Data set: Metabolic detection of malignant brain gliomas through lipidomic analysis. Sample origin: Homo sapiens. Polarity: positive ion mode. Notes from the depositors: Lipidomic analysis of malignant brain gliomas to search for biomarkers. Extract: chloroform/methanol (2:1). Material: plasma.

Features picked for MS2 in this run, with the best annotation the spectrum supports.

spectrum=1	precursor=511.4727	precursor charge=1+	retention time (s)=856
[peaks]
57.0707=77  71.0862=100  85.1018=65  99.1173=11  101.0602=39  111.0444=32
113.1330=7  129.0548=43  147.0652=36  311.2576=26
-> The ion is C32H63O4+.
Assigned peaks: 311.2576 C19H35O3+ | 147.0652 C6H11O4+ | 129.0548 C6H9O3+ | 113.1330 C8H17+ | 111.0444 C6H7O2+ | 101.0602 C5H9O2+ | 99.1173 C7H15+ | 85.1018 C6H13+ | 71.0862 C5H11+ | 57.0707 C4H9+

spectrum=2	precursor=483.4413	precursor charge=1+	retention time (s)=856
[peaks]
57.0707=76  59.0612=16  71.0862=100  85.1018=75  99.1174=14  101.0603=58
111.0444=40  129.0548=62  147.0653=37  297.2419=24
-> Likely formula C30H58O4 ([M+H]+, ion C30H59O4+). Likely class: Fatty Acyls.
Assigned peaks: 297.2419 C18H33O3+ | 147.0653 C6H11O4+ | 129.0548 C6H9O3+ | 111.0444 C6H7O2+ | 101.0603 C5H9O2+ | 99.1174 C7H15+ | 85.1018 C6H13+ | 71.0862 C5H11+ | 57.0707 C4H9+
Candidates for C30H58O4 [M+H]+, with the chance of each: 0.24 bis(10-methylundecyl) hexanedioate, CC(C)CCCCCCCCCOC(=O)CCCCC(=O)OCCCCCCCCCC(C)C | 0.09 didodecyl hexanedioate, CCCCCCCCCCCCOC(=O)CCCCC(=O)OCCCCCCCCCCCC | 0.05 bis(2-ethyldecyl) hexanedioate, CCCCCCCCC(CC)COC(=O)CCCCC(=O)OCC(CC)CCCCCCCC | 0.04 bis(2-butyloctyl) hexanedioate, CCCCCCC(CCCC)COC(=O)CCCCC(=O)OCC(CCCC)CCCCCC | 0.58 not listed

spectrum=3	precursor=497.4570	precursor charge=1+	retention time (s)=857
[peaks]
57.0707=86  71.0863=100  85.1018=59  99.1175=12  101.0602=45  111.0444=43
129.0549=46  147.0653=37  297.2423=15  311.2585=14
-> The ion is C31H61O4+. Likely class: Fatty Acyls.
Assigned peaks: 311.2585 C19H35O3+ | 297.2423 C18H33O3+ | 147.0653 C6H11O4+ | 129.0549 C6H9O3+ | 111.0444 C6H7O2+ | 101.0602 C5H9O2+ | 99.1175 C7H15+ | 85.1018 C6H13+ | 71.0863 C5H11+ | 57.0707 C4H9+

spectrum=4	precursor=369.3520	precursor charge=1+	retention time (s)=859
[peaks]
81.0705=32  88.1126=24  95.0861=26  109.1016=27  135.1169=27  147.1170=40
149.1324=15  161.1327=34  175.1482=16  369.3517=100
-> The ion is C27H45+. Likely class: Steroids and steroid derivatives. Possibly formed in the source.
Assigned peaks: 369.3517 C27H45+ (precursor) | 175.1482 C13H19+ | 161.1327 C12H17+ | 149.1324 C11H17+ | 147.1170 C11H15+ | 135.1169 C10H15+ | 109.1016 C8H13+ | 95.0861 C7H11+ | 81.0705 C6H9+

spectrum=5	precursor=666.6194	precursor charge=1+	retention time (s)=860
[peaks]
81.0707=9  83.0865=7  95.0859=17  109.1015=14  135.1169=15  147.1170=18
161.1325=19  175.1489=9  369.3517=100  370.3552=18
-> Level 3: CE 18:2 | C45H76O2 | [M+NH4]+.
Assigned peaks: 369.3517 C27H45+ | 175.1489 C13H19+ | 161.1325 C12H17+ | 147.1170 C11H15+ | 135.1169 C10H15+ | 109.1015 C8H13+ | 95.0859 C7H11+ | 83.0865 C6H11+ | 81.0707 C6H9+

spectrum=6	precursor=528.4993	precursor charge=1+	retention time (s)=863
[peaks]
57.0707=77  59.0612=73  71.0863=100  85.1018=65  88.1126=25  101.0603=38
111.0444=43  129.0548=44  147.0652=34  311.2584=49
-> The ion is C32H66NO4+.
Assigned peaks: 147.0652 C6H11O4+ | 129.0548 C6H9O3+ | 111.0444 C6H7O2+ | 101.0603 C5H9O2+ | 85.1018 C6H13+ | 71.0863 C5H11+ | 57.0707 C4H9+

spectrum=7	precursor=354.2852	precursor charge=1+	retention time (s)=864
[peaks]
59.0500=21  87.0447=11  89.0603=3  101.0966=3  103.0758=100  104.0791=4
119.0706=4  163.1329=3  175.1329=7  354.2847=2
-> Likely formula C17H36O6 ([M+NH4]+, ion C17H40NO6+).
Assigned peaks: 354.2847 C17H40NO6+ (precursor) | 175.1329 C9H19O3+ | 103.0758 C5H11O2+ | 87.0447 C4H7O2+ | 59.0500 C3H7O+
Candidates for C17H36O6 [M+NH4]+, with the chance of each: 0.42 CCCCOCCOCCOCOCCOCCOCCCC | 0.58 not listed

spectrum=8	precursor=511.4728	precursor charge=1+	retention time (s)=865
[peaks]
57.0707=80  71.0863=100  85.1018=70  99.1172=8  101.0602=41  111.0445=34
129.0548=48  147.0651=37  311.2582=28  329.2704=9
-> The ion is C32H63O4+.
Assigned peaks: 329.2704 C19H37O4+ | 311.2582 C19H35O3+ | 147.0651 C6H11O4+ | 129.0548 C6H9O3+ | 111.0445 C6H7O2+ | 101.0602 C5H9O2+ | 99.1172 C7H15+ | 85.1018 C6H13+ | 71.0863 C5H11+ | 57.0707 C4H9+

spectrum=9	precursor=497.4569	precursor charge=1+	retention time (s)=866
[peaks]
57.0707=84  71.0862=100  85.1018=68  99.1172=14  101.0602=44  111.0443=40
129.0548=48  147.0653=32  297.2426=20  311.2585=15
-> The ion is C31H61O4+.
Assigned peaks: 311.2585 C19H35O3+ | 297.2426 C18H33O3+ | 147.0653 C6H11O4+ | 129.0548 C6H9O3+ | 111.0443 C6H7O2+ | 101.0602 C5H9O2+ | 99.1172 C7H15+ | 85.1018 C6H13+ | 71.0862 C5H11+ | 57.0707 C4H9+

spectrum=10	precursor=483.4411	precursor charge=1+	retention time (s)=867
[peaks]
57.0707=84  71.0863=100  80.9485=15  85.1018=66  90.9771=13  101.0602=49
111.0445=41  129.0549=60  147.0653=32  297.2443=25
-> Likely formula C30H58O4 ([M+H]+, ion C30H59O4+).
Assigned peaks: 297.2443 C18H33O3+ | 147.0653 C6H11O4+ | 129.0549 C6H9O3+ | 111.0445 C6H7O2+ | 101.0602 C5H9O2+ | 85.1018 C6H13+ | 71.0863 C5H11+ | 57.0707 C4H9+
Candidates for C30H58O4 [M+H]+, with the chance of each: 0.24 bis(10-methylundecyl) hexanedioate, CC(C)CCCCCCCCCOC(=O)CCCCC(=O)OCCCCCCCCCC(C)C | 0.09 didodecyl hexanedioate, CCCCCCCCCCCCOC(=O)CCCCC(=O)OCCCCCCCCCCCC | 0.05 bis(2-ethyldecyl) hexanedioate, CCCCCCCCC(CC)COC(=O)CCCCC(=O)OCC(CC)CCCCCCCC | 0.04 bis(2-butyloctyl) hexanedioate, CCCCCCC(CCCC)COC(=O)CCCCC(=O)OCC(CCCC)CCCCCC | 0.58 not listed

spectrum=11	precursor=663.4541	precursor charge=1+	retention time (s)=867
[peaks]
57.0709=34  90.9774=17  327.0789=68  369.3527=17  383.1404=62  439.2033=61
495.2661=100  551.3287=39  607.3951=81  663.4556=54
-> C42H63O4P, [M+H]+: Tris(2,4-di-tert-butylphenyl)phosphate or an isomer (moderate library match). CC(C)(C)c1cc(C(C)(C)C)ccc1OP(=O)(Oc1ccc(C(C)(C)C)cc1C(C)(C)C)Oc1ccc(C(C)(C)C)cc1C(C)(C)C.
Assigned peaks: 663.4556 C42H64O4P+ (precursor) | 607.3951 C38H56O4P+ (loss of C4H8) | 551.3287 C34H48O4P+ | 495.2661 C30H40O4P+ | 439.2033 C26H32O4P+ | 383.1404 C22H24O4P+ | 327.0789 C18H16O4P+

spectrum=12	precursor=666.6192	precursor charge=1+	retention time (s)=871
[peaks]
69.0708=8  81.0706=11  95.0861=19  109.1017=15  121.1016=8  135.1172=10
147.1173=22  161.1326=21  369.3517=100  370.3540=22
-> Fragments are those of a cholesteryl ester. Mass fits CE 18:2, C45H76O2, as [M+NH4]+.
Assigned peaks: 369.3517 C27H45+ | 161.1326 C12H17+ | 147.1173 C11H15+ | 135.1172 C10H15+ | 121.1016 C9H13+ | 109.1017 C8H13+ | 95.0861 C7H11+ | 81.0706 C6H9+ | 69.0708 C5H9+

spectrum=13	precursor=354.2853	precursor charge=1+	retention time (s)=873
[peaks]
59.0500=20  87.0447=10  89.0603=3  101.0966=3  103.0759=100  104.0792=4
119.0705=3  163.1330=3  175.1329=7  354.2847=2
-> Likely formula C17H36O6 ([M+NH4]+, ion C17H40NO6+).
Assigned peaks: 354.2847 C17H40NO6+ (precursor) | 175.1329 C9H19O3+ | 103.0759 C5H11O2+ | 87.0447 C4H7O2+ | 59.0500 C3H7O+
Candidates for C17H36O6 [M+NH4]+, with the chance of each: 0.42 CCCCOCCOCCOCOCCOCCOCCCC | 0.58 not listed

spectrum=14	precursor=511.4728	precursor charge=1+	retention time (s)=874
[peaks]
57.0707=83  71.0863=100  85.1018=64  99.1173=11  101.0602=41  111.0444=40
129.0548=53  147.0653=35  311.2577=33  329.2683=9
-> The ion is C32H63O4+.
Assigned peaks: 329.2683 C19H37O4+ | 311.2577 C19H35O3+ | 147.0653 C6H11O4+ | 129.0548 C6H9O3+ | 111.0444 C6H7O2+ | 101.0602 C5H9O2+ | 99.1173 C7H15+ | 85.1018 C6H13+ | 71.0863 C5H11+ | 57.0707 C4H9+

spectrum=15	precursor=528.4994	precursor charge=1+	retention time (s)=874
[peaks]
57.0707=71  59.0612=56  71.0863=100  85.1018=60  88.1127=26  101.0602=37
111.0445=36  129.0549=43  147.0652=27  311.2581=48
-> The ion is C32H66NO4+.
Assigned peaks: 147.0652 C6H11O4+ | 129.0549 C6H9O3+ | 111.0445 C6H7O2+ | 101.0602 C5H9O2+ | 85.1018 C6H13+ | 71.0863 C5H11+ | 57.0707 C4H9+

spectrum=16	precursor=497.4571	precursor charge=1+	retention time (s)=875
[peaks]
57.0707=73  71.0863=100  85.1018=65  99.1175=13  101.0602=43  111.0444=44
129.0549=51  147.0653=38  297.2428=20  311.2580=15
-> The ion is C31H61O4+.
Assigned peaks: 311.2580 C19H35O3+ | 297.2428 C18H33O3+ | 147.0653 C6H11O4+ | 129.0549 C6H9O3+ | 111.0444 C6H7O2+ | 101.0602 C5H9O2+ | 99.1175 C7H15+ | 85.1018 C6H13+ | 71.0863 C5H11+ | 57.0707 C4H9+

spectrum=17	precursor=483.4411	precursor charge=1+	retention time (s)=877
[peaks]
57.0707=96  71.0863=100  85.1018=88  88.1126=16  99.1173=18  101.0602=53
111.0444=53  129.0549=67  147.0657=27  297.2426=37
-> Likely formula C30H58O4 ([M+H]+, ion C30H59O4+).
Assigned peaks: 297.2426 C18H33O3+ | 147.0657 C6H11O4+ | 129.0549 C6H9O3+ | 111.0444 C6H7O2+ | 101.0602 C5H9O2+ | 99.1173 C7H15+ | 85.1018 C6H13+ | 71.0863 C5H11+ | 57.0707 C4H9+
Candidates for C30H58O4 [M+H]+, with the chance of each: 0.24 bis(10-methylundecyl) hexanedioate, CC(C)CCCCCCCCCOC(=O)CCCCC(=O)OCCCCCCCCCC(C)C | 0.09 didodecyl hexanedioate, CCCCCCCCCCCCOC(=O)CCCCC(=O)OCCCCCCCCCCCC | 0.05 bis(2-ethyldecyl) hexanedioate, CCCCCCCCC(CC)COC(=O)CCCCC(=O)OCC(CC)CCCCCCCC | 0.04 bis(2-butyloctyl) hexanedioate, CCCCCCC(CCCC)COC(=O)CCCCC(=O)OCC(CCCC)CCCCCC | 0.58 not listed

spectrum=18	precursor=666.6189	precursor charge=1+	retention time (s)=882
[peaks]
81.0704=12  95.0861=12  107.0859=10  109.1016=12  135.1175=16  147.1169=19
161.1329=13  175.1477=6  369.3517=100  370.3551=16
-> Fragments are those of a cholesteryl ester. Mass fits CE 18:2, C45H76O2, as [M+NH4]+. The chain is known only by its carbons and double bonds.
Assigned peaks: 369.3517 C27H45+ | 161.1329 C12H17+ | 147.1169 C11H15+ | 135.1175 C10H15+ | 109.1016 C8H13+ | 107.0859 C8H11+ | 95.0861 C7H11+ | 81.0704 C6H9+

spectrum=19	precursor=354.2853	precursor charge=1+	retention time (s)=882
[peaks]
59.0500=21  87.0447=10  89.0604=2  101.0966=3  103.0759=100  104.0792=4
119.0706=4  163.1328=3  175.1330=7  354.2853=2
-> Likely formula C17H36O6 ([M+NH4]+, ion C17H40NO6+).
Assigned peaks: 354.2853 C17H40NO6+ (precursor) | 175.1330 C9H19O3+ | 103.0759 C5H11O2+ | 87.0447 C4H7O2+ | 59.0500 C3H7O+
Candidates for C17H36O6 [M+NH4]+, with the chance of each: 0.42 CCCCOCCOCCOCOCCOCCOCCCC | 0.58 not listed

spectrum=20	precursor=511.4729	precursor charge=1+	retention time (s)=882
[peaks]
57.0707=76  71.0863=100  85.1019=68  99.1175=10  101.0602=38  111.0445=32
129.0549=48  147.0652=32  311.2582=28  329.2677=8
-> The ion is C32H63O4+.
Assigned peaks: 311.2582 C19H35O3+ | 147.0652 C6H11O4+ | 129.0549 C6H9O3+ | 111.0445 C6H7O2+ | 101.0602 C5H9O2+ | 99.1175 C7H15+ | 85.1019 C6H13+ | 71.0863 C5H11+ | 57.0707 C4H9+

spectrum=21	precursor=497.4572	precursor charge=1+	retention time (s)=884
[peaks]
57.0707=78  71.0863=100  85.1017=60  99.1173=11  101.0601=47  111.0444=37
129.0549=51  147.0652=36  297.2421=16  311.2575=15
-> The ion is C31H61O4+.
Assigned peaks: 311.2575 C19H35O3+ | 297.2421 C18H33O3+ | 147.0652 C6H11O4+ | 129.0549 C6H9O3+ | 111.0444 C6H7O2+ | 101.0601 C5H9O2+ | 99.1173 C7H15+ | 85.1017 C6H13+ | 71.0863 C5H11+ | 57.0707 C4H9+

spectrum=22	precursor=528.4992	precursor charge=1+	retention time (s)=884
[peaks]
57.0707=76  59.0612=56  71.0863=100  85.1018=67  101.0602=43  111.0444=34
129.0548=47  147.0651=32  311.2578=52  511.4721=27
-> The ion is C32H66NO4+. Likely class: Fatty Acyls.
Assigned peaks: 511.4721 C32H63O4+ (loss of NH3) | 147.0651 C6H11O4+ | 129.0548 C6H9O3+ | 111.0444 C6H7O2+ | 101.0602 C5H9O2+ | 85.1018 C6H13+ | 71.0863 C5H11+ | 57.0707 C4H9+

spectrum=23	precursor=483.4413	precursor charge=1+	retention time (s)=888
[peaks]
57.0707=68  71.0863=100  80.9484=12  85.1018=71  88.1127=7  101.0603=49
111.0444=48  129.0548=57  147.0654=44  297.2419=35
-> Likely formula C30H58O4 ([M+H]+, ion C30H59O4+). Likely class: Fatty Acyls.
Assigned peaks: 297.2419 C18H33O3+ | 147.0654 C6H11O4+ | 129.0548 C6H9O3+ | 111.0444 C6H7O2+ | 101.0603 C5H9O2+ | 85.1018 C6H13+ | 71.0863 C5H11+ | 57.0707 C4H9+
Candidates for C30H58O4 [M+H]+, with the chance of each: 0.24 bis(10-methylundecyl) hexanedioate, CC(C)CCCCCCCCCOC(=O)CCCCC(=O)OCCCCCCCCCC(C)C | 0.09 didodecyl hexanedioate, CCCCCCCCCCCCOC(=O)CCCCC(=O)OCCCCCCCCCCCC | 0.05 bis(2-ethyldecyl) hexanedioate, CCCCCCCCC(CC)COC(=O)CCCCC(=O)OCC(CC)CCCCCCCC | 0.04 bis(2-butyloctyl) hexanedioate, CCCCCCC(CCCC)COC(=O)CCCCC(=O)OCC(CCCC)CCCCCC | 0.58 not listed

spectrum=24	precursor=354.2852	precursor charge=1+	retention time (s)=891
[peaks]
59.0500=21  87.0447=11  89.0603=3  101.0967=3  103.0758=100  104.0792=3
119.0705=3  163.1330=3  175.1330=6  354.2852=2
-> Likely formula C17H36O6 ([M+NH4]+, ion C17H40NO6+).
Assigned peaks: 354.2852 C17H40NO6+ (precursor) | 175.1330 C9H19O3+ | 103.0758 C5H11O2+ | 87.0447 C4H7O2+ | 59.0500 C3H7O+
Candidates for C17H36O6 [M+NH4]+, with the chance of each: 0.42 CCCCOCCOCCOCOCCOCCOCCCC | 0.58 not listed

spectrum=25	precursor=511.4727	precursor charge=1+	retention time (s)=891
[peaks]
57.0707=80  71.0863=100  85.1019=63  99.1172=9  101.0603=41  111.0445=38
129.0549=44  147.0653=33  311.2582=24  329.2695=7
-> The ion is C32H63O4+.
Assigned peaks: 329.2695 C19H37O4+ | 311.2582 C19H35O3+ | 147.0653 C6H11O4+ | 129.0549 C6H9O3+ | 111.0445 C6H7O2+ | 101.0603 C5H9O2+ | 99.1172 C7H15+ | 85.1019 C6H13+ | 71.0863 C5H11+ | 57.0707 C4H9+

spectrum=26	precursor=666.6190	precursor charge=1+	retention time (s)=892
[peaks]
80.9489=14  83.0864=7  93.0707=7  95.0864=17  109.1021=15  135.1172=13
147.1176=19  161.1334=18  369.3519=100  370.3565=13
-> Fragments are those of a cholesteryl ester. Mass fits CE 18:2, C45H76O2, as [M+NH4]+.
Assigned peaks: 369.3519 C27H45+ | 161.1334 C12H17+ | 147.1176 C11H15+ | 135.1172 C10H15+ | 109.1021 C8H13+ | 95.0864 C7H11+ | 93.0707 C7H9+ | 83.0864 C6H11+

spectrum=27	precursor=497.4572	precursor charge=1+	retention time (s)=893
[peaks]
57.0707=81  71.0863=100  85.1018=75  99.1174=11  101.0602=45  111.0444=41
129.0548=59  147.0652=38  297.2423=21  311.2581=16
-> The ion is C31H61O4+.
Assigned peaks: 311.2581 C19H35O3+ | 297.2423 C18H33O3+ | 147.0652 C6H11O4+ | 129.0548 C6H9O3+ | 111.0444 C6H7O2+ | 101.0602 C5H9O2+ | 99.1174 C7H15+ | 85.1018 C6H13+ | 71.0863 C5H11+ | 57.0707 C4H9+

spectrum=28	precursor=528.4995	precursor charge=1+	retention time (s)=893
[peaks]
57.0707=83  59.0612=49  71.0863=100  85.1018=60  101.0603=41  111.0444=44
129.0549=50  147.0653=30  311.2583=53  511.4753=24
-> The ion is C32H66NO4+.
Assigned peaks: 511.4753 C32H63O4+ (loss of NH3) | 147.0653 C6H11O4+ | 129.0549 C6H9O3+ | 111.0444 C6H7O2+ | 101.0603 C5H9O2+ | 85.1018 C6H13+ | 71.0863 C5H11+ | 57.0707 C4H9+

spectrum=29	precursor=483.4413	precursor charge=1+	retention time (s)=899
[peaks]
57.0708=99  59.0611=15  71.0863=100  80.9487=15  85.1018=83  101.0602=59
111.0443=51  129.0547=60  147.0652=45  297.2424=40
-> Likely formula C30H58O4 ([M+H]+, ion C30H59O4+).
Assigned peaks: 297.2424 C18H33O3+ | 147.0652 C6H11O4+ | 129.0547 C6H9O3+ | 111.0443 C6H7O2+ | 101.0602 C5H9O2+ | 85.1018 C6H13+ | 71.0863 C5H11+ | 57.0708 C4H9+
Candidates for C30H58O4 [M+H]+, with the chance of each: 0.24 bis(10-methylundecyl) hexanedioate, CC(C)CCCCCCCCCOC(=O)CCCCC(=O)OCCCCCCCCCC(C)C | 0.09 didodecyl hexanedioate, CCCCCCCCCCCCOC(=O)CCCCC(=O)OCCCCCCCCCCCC | 0.05 bis(2-ethyldecyl) hexanedioate, CCCCCCCCC(CC)COC(=O)CCCCC(=O)OCC(CC)CCCCCCCC | 0.04 bis(2-butyloctyl) hexanedioate, CCCCCCC(CCCC)COC(=O)CCCCC(=O)OCC(CCCC)CCCCCC | 0.58 not listed

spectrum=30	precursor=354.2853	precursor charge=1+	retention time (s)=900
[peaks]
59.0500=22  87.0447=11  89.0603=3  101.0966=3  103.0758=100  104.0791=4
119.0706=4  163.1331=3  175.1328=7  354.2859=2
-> Likely formula C17H36O6 ([M+NH4]+, ion C17H40NO6+).
Assigned peaks: 354.2859 C17H40NO6+ (precursor) | 175.1328 C9H19O3+ | 103.0758 C5H11O2+ | 87.0447 C4H7O2+ | 59.0500 C3H7O+
Candidates for C17H36O6 [M+NH4]+, with the chance of each: 0.42 CCCCOCCOCCOCOCCOCCOCCCC | 0.58 not listed

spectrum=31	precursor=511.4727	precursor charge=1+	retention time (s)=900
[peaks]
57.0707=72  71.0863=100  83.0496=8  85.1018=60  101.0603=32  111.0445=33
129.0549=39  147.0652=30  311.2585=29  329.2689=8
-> The ion is C32H63O4+.
Assigned peaks: 329.2689 C19H37O4+ | 311.2585 C19H35O3+ | 147.0652 C6H11O4+ | 129.0549 C6H9O3+ | 111.0445 C6H7O2+ | 101.0603 C5H9O2+ | 85.1018 C6H13+ | 83.0496 C5H7O+ | 71.0863 C5H11+ | 57.0707 C4H9+

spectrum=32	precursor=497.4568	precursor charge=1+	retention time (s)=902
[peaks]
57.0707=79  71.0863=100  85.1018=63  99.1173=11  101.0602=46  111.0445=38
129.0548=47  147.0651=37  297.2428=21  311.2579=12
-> The ion is C31H61O4+. Likely class: Fatty Acyls.
Assigned peaks: 311.2579 C19H35O3+ | 297.2428 C18H33O3+ | 147.0651 C6H11O4+ | 129.0548 C6H9O3+ | 111.0445 C6H7O2+ | 101.0602 C5H9O2+ | 99.1173 C7H15+ | 85.1018 C6H13+ | 71.0863 C5H11+ | 57.0707 C4H9+

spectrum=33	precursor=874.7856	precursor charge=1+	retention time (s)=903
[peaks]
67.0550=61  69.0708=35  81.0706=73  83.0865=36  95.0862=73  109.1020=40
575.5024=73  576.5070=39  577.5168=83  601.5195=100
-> The ion is C55H104NO6+.
Assigned peaks: 601.5195 C39H69O4+ | 575.5024 C37H67O4+ | 109.1020 C8H13+ | 95.0862 C7H11+ | 83.0865 C6H11+ | 81.0706 C6H9+ | 69.0708 C5H9+ | 67.0550 C5H7+

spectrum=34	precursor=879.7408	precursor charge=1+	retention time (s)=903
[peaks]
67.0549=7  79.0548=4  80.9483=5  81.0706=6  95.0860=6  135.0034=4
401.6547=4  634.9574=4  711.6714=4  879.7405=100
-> Tentative composition C55H100NaO6+.
Assigned peaks: 879.7405 C55H100NaO6+ (precursor) | 711.6714 C48H87O3+ | 95.0860 C7H11+ | 81.0706 C6H9+ | 79.0548 C6H7+ | 67.0549 C5H7+

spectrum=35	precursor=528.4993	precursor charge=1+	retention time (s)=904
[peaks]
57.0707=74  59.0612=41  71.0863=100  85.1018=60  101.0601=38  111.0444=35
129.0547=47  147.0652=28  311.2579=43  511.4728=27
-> The ion is C32H66NO4+.
Assigned peaks: 511.4728 C32H63O4+ (loss of NH3) | 147.0652 C6H11O4+ | 129.0547 C6H9O3+ | 111.0444 C6H7O2+ | 101.0601 C5H9O2+ | 85.1018 C6H13+ | 71.0863 C5H11+ | 57.0707 C4H9+

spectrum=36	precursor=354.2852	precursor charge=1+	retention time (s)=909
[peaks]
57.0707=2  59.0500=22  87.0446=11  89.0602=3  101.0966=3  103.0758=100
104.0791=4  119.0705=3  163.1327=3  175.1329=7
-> Likely formula C17H36O6 ([M+NH4]+, ion C17H40NO6+).
Assigned peaks: 175.1329 C9H19O3+ | 103.0758 C5H11O2+ | 87.0446 C4H7O2+ | 59.0500 C3H7O+
Candidates for C17H36O6 [M+NH4]+, with the chance of each: 0.42 CCCCOCCOCCOCOCCOCCOCCCC | 0.58 not listed

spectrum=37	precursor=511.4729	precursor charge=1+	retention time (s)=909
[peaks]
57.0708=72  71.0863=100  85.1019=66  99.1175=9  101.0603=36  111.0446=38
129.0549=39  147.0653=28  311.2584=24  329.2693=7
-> The ion is C32H63O4+.
Assigned peaks: 329.2693 C19H37O4+ | 311.2584 C19H35O3+ | 147.0653 C6H11O4+ | 129.0549 C6H9O3+ | 111.0446 C6H7O2+ | 101.0603 C5H9O2+ | 99.1175 C7H15+ | 85.1019 C6H13+ | 71.0863 C5H11+ | 57.0708 C4H9+

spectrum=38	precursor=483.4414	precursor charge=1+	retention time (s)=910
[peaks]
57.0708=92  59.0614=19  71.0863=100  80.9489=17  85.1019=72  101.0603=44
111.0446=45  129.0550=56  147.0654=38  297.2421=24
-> Likely formula C30H58O4 ([M+H]+, ion C30H59O4+).
Assigned peaks: 297.2421 C18H33O3+ | 147.0654 C6H11O4+ | 129.0550 C6H9O3+ | 111.0446 C6H7O2+ | 101.0603 C5H9O2+ | 85.1019 C6H13+ | 71.0863 C5H11+ | 57.0708 C4H9+
Candidates for C30H58O4 [M+H]+, with the chance of each: 0.24 bis(10-methylundecyl) hexanedioate, CC(C)CCCCCCCCCOC(=O)CCCCC(=O)OCCCCCCCCCC(C)C | 0.09 didodecyl hexanedioate, CCCCCCCCCCCCOC(=O)CCCCC(=O)OCCCCCCCCCCCC | 0.05 bis(2-ethyldecyl) hexanedioate, CCCCCCCCC(CC)COC(=O)CCCCC(=O)OCC(CC)CCCCCCCC | 0.04 bis(2-butyloctyl) hexanedioate, CCCCCCC(CCCC)COC(=O)CCCCC(=O)OCC(CCCC)CCCCCC | 0.58 not listed
